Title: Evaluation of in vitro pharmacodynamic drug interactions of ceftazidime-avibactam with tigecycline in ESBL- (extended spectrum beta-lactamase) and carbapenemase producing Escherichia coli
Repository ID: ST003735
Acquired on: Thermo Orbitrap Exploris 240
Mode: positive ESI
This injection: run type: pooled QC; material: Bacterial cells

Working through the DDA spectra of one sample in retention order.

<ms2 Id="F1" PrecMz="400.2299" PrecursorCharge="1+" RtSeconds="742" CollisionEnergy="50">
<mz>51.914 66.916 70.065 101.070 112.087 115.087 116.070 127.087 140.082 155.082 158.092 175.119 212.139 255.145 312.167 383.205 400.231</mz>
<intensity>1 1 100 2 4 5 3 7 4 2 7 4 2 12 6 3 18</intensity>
<ann>"" "" "C4H8N+" "" "C5H10N3+" "C5H11N2O+" "" "C6H11N2O+" "C6H10N3O+" "" "C6H12N3O2+" "" "" "C11H19N4O3+" "" "" "C16H30N7O5+ (precursor)"</ann>
</ms2>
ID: C16H30N7O5+; most likely C16H29N7O5 as [M+H]+. No structure assigned. Class: Polypeptides.

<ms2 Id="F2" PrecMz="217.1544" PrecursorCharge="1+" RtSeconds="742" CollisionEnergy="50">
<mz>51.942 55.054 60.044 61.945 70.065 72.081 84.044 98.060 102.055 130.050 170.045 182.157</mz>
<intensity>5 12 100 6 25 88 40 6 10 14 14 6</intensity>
<ann>"" "C4H7+" "C2H6NO+" "" "C4H8N+" "C4H10N+" "C4H6NO+" "C5H8NO+" "C4H8NO2+" "C5H8NO3+ (C5H13N lost)" "" ""</ann>
</ms2>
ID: C10H21N2O3+; most likely C10H20N2O3 as [M+H]+. No structure assigned. Class: Carboxylic acids and derivatives.

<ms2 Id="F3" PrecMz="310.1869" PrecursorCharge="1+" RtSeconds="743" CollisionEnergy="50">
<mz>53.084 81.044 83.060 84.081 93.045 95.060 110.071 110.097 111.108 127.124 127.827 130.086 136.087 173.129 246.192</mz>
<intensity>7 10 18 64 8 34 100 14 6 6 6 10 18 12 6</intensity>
<ann>"" "C4H5N2+" "C4H7N2+" "C5H10N+" "C5H5N2+" "C5H7N2+" "C5H8N3+" "C7H12N+" "" "" "" "C6H12NO2+" "C7H10N3+" "C8H17N2O2+" ""</ann>
</ms2>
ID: Best ion formula, uncertain: C14H24N5O3+.
Ranked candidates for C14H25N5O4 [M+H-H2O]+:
  NC(CCCCNCCNC(Cc1cnc[nH]1)C(=O)O)C(=O)O (in silico) (0.08)
  NCCCCC(NCCNC(Cc1cnc[nH]1)C(=O)O)C(=O)O (in silico) (0.03)
  none of these (0.89)
